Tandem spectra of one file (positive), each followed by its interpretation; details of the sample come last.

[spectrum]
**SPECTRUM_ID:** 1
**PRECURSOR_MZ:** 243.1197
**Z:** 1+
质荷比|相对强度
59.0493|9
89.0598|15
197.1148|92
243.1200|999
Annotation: The ion is C10H20NaO5+. Eluted at 4.2 min.
Ranked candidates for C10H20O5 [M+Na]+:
  11% 15-Crown-5, C1COCCOCCOCCOCCO1
  89% something else
Annotated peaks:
  59.0493 = C3H7O+
  89.0598 = C4H9O2+
  197.1148 = C9H18NaO3+ (CH2O2 lost)
  243.1200 = C10H20NaO5+ (precursor)

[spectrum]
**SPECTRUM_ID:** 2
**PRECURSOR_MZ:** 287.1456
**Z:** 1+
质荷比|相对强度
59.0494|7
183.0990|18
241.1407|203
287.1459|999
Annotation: The ion is C12H24NaO6+. This ion alone may not settle the call. Eluted at 4.2 min.
Annotated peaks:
  183.0990 = C8H16NaO3+
  241.1407 = C11H22NaO4+ (CH2O2 lost)
  287.1459 = C12H24NaO6+ (precursor)

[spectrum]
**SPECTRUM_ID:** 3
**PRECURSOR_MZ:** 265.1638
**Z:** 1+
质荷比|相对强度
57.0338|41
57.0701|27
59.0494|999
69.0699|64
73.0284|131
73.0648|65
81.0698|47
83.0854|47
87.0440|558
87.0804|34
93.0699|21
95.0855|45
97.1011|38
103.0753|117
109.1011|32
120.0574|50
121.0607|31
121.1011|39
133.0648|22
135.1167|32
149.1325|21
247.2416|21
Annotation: The ion is C12H25O6+. Eluted at 4.2 min.
Annotated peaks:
  57.0338 = C3H5O+
  59.0494 = C3H7O+
  69.0699 = C5H9+
  73.0284 = C3H5O2+
  73.0648 = C4H9O+
  81.0698 = C6H9+
  83.0854 = C6H11+
  87.0440 = C4H7O2+
  95.0855 = C7H11+
  103.0753 = C5H11O2+

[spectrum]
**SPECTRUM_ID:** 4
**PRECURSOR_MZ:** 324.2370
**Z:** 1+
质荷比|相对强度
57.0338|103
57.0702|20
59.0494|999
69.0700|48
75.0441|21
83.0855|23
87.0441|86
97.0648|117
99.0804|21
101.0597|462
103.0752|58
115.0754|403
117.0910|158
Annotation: Best ion formula, uncertain: C15H34NO6+. Eluted at 4.3 min.
Annotated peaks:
  57.0338 = C3H5O+
  59.0494 = C3H7O+
  69.0700 = C5H9+
  87.0441 = C4H7O2+
  97.0648 = C6H9O+
  101.0597 = C5H9O2+
  103.0752 = C5H11O2+
  115.0754 = C6H11O2+
  117.0910 = C6H13O2+

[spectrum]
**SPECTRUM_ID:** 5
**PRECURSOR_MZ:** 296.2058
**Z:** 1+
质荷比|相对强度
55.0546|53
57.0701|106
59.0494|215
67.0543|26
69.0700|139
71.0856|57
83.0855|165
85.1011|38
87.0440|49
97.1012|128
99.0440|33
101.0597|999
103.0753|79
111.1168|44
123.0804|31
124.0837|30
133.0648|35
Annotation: C13H30NO6+; most likely C13H26O6 as [M+NH4]+. No structure assigned. Eluted at 4.3 min.
Annotated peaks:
  55.0546 = C4H7+
  57.0701 = C4H9+
  59.0494 = C3H7O+
  69.0700 = C5H9+
  71.0856 = C5H11+
  83.0855 = C6H11+
  87.0440 = C4H7O2+
  97.1012 = C7H13+
  101.0597 = C5H9O2+
  103.0753 = C5H11O2+
  111.1168 = C8H15+

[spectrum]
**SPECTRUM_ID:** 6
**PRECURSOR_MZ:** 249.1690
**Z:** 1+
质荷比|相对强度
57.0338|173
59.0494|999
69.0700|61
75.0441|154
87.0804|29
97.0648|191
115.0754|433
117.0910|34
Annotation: C12H25O5+; most likely C12H24O5 as [M+H]+. No structure assigned. Eluted at 4.3 min.
Annotated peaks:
  57.0338 = C3H5O+
  59.0494 = C3H7O+
  69.0700 = C5H9+
  75.0441 = C3H7O2+
  97.0648 = C6H9O+
  115.0754 = C6H11O2+

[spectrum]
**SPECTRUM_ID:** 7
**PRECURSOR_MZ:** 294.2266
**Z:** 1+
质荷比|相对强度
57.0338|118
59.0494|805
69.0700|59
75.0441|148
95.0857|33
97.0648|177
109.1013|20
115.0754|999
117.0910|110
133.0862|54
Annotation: The ion is C14H32NO5+. Eluted at 4.3 min.
Annotated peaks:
  57.0338 = C3H5O+
  59.0494 = C3H7O+
  69.0700 = C5H9+
  75.0441 = C3H7O2+
  97.0648 = C6H9O+
  115.0754 = C6H11O2+
  117.0910 = C6H13O2+
  133.0862 = C6H13O3+

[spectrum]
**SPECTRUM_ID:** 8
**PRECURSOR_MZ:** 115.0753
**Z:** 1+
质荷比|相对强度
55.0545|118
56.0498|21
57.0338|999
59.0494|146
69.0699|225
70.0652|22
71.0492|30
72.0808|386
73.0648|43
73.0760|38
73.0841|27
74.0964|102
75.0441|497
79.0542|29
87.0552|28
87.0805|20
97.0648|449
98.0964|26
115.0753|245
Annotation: C6H11O2+; most likely C6H10O2 as [M+H]+. No structure assigned. Eluted at 4.4 min.
Ranked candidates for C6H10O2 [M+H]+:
  9% Hexane-2,5-dione, CC(=O)CCC(C)=O
  8% 4-hydroxyhex-4-en-2-one, CC=C(O)CC(C)=O
  4% 1-prop-1-en-2-yloxypropan-2-one, C=C(C)OCC(C)=O
  79% something else
Annotated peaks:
  55.0545 = C4H7+ (C2H4O2 lost)
  57.0338 = C3H5O+ (C3H6O lost)
  59.0494 = C3H7O+ (C3H4O lost)
  69.0699 = C5H9+ (CH2O2 lost)
  73.0648 = C4H9O+ (C2H2O lost)
  75.0441 = C3H7O2+ (C3H4 lost)
  97.0648 = C6H9O+ (H2O lost)
  115.0753 = C6H11O2+ (precursor)

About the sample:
Organism or sample type: Mus musculus
Instrument: Thermo Exactive Plus Orbitrap
Material: bone marrow-derived macrophages
Time: 9 h
Treatment: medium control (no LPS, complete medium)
Genotype: wild type
Method: HILIC, positive mode
Sample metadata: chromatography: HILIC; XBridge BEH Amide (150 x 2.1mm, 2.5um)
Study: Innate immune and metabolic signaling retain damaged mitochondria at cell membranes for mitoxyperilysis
